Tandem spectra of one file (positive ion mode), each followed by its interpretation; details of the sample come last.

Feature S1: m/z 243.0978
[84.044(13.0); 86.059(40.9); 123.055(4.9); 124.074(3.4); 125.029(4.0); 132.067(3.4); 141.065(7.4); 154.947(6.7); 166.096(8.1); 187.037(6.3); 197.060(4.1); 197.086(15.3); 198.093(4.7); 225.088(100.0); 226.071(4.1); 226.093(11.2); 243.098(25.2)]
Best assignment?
Likely formula C10H14N2O5 ([M+H]+, ion C10H15N2O5+). Confidence 0.94. Eluted at 0.7 min.
Fragment ions: 243.098 precursor; 226.071 C10H12NO5+ (loss of NH3); 225.088 C10H13N2O4+ (loss of H2O); 141.065 C6H9N2O2+ (loss of C4H6O3); 123.055 C6H7N2O+ (loss of C4H8O4); 86.059 C4H8NO+ (loss of C6H7NO4); 84.044 C4H6NO+ (loss of C6H9NO4)
Chance of each structure for C10H14N2O5 [M+H]+: O=C(O)CCC1NC(=O)C2CC(O)CN2C1=O (in silico): 21%; none of these: 79%

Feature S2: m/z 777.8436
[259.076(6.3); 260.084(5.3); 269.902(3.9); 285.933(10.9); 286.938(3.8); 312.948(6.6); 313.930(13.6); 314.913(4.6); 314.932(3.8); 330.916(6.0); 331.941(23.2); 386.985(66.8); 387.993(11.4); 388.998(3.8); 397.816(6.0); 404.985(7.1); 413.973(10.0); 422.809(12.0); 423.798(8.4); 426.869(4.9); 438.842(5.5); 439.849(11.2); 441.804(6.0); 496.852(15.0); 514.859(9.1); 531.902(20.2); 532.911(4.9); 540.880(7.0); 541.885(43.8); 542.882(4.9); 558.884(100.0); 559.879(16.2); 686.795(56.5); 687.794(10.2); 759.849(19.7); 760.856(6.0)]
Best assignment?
Unknown. Eluted at 0.8 min.

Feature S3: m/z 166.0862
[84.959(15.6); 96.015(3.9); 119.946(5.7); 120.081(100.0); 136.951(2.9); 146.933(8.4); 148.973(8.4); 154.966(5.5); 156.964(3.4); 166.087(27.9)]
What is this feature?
Likely formula C9H11NO2 ([M+H]+, ion C9H12NO2+). Confidence 0.99. Eluted at 1.1 min.
Fragment ions: 166.087 precursor; 120.081 C8H10N+ (loss of CH2O2)
Chance of each structure for C9H11NO2 [M+H]+: Phenylalanine, NC(Cc1ccccc1)C(=O)O: 16%; none of these: 84%

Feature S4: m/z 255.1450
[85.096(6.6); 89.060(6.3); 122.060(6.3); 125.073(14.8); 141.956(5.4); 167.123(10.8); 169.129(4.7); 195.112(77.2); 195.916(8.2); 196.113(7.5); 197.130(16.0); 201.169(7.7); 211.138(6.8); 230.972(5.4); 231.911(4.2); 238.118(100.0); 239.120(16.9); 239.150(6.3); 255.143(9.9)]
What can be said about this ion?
Ion formula C11H19N4O3+; adduct and structure open. Confidence 0.91. Eluted at 2.0 min.
Fragment ions: 255.143 precursor; 238.118 C11H16N3O3+ (loss of NH3); 195.112 C10H15N2O2+ (loss of CH4N2O); 122.060 C7H8NO+ (loss of C4H11N3O2)

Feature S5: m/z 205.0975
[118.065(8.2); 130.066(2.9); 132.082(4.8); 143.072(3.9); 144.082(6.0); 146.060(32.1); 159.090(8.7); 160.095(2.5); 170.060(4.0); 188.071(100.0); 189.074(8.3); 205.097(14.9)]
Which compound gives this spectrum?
[M+H]+, C11H12N2O2, NC(Cc1c[nH]c2ccccc12)C(=O)O, Tryptophan [level 2] Alternative with the same formula: O=C(O)CNCc1c[nH]c2ccccc12. Eluted at 2.3 min.
Fragment ions: 205.097 precursor; 188.071 C11H10NO2+ (loss of NH3); 170.060 C11H8NO+ (loss of H2O + NH3); 146.060 C9H8NO+ (loss of C2H5NO); 118.065 C8H8N+ (loss of C3H5NO2)

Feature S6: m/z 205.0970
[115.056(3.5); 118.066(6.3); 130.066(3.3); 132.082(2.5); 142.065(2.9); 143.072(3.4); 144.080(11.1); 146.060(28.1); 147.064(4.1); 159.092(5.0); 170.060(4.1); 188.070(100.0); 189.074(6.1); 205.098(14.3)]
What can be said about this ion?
C11H12N2O2, seen as [M+H]+. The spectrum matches Tryptophan, NC(Cc1c[nH]c2ccccc12)C(=O)O (MSI level 2). Alternative with the same formula: O=C(O)CNCc1c[nH]c2ccccc12. Eluted at 2.3 min.
Fragment ions: 205.098 precursor; 188.070 C11H10NO2+ (loss of NH3); 170.060 C11H8NO+ (loss of H2O + NH3); 159.092 C10H11N2+ (loss of CH2O2); 146.060 C9H8NO+ (loss of C2H5NO); 142.065 C10H8N+ (loss of CH5NO2); 118.066 C8H8N+ (loss of C3H5NO2)

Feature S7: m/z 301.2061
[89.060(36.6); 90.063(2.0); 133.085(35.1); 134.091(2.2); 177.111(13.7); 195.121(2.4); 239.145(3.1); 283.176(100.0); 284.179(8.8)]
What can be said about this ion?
Unknown. Eluted at 2.5 min.

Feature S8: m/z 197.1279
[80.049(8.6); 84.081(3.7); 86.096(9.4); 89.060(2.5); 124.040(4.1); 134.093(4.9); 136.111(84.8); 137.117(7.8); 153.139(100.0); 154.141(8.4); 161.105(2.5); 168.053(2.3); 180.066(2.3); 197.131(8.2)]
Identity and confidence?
Ion formula C10H17N2O2+; adduct and structure open. Confidence 0.99. Eluted at 2.7 min.
Fragment ions: 153.139 C9H17N2+ (loss of CO2); 136.111 C9H14N+ (loss of CH3NO2); 124.040 C6H6NO2+ (loss of C4H11N); 86.096 C5H12N+ (loss of C5H5NO2); 80.049 C5H6N+ (loss of C5H11NO2)

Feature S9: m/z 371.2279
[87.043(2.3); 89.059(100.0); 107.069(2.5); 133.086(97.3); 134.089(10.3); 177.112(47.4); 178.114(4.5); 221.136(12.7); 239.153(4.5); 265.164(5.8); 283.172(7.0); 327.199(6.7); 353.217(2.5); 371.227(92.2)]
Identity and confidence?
C16H34O9, seen as [M+H]+; assigned to Octaethylene glycol, OCCOCCOCCOCCOCCOCCOCCOCCO. Confidence 0.90. Eluted at 2.8 min.
Fragment ions: 371.227 precursor; 265.164 C12H25O6+ (*CCOCCOCCOCCOCCOCCO); 177.112 C8H17O4+ (*CCOCCOCCOCCO); 133.086 C6H13O3+ (*CCOCCOCCO); 89.059 C4H9O2+ (*CCOCCO)
Chance of each structure for C16H34O9 [M+H]+: Octaethylene glycol, OCCOCCOCCOCCOCCOCCOCCOCCO: 90%; none of these: 10%

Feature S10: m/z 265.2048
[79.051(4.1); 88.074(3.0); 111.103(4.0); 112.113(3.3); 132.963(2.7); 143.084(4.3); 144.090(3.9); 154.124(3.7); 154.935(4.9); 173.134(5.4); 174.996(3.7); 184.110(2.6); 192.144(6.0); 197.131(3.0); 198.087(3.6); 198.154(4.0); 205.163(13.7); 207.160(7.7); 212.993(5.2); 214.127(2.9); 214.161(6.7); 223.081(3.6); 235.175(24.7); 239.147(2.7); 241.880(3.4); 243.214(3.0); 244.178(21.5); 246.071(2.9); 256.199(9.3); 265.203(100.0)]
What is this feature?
No annotation. Eluted at 3.4 min.

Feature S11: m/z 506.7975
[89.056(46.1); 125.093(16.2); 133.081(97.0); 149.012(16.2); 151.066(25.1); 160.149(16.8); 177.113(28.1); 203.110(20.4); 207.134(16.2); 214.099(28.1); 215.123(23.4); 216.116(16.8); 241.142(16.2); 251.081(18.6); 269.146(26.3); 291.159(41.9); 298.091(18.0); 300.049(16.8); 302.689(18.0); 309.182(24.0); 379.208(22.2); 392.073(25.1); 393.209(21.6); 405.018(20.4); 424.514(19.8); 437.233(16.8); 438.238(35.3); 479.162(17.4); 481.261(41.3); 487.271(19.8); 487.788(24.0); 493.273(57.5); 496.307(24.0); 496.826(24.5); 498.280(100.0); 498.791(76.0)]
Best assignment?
No confident match or formula. Eluted at 3.5 min.

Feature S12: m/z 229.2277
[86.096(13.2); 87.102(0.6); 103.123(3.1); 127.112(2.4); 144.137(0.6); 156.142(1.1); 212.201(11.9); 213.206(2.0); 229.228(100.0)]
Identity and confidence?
Level 2: C13H28N2O | [M+H]+ | NCCCCCNC(=O)CCCCCCC. Eluted at 3.6 min.
Fragment ions: 229.228 precursor; 212.201 C13H26NO+ (loss of NH3); 127.112 C8H15O+ (*C(=O)CCCCCCC); 103.123 C5H15N2+ (*NCCCCCN); 86.096 C5H12N+ (*CCCCCN)

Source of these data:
Sample origin: Homo sapiens
Instrument: maXis
Study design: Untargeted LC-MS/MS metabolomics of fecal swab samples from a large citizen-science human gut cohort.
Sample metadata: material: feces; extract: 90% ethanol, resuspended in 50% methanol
Title: AmericanGut3K dataset
Tags: Fecal
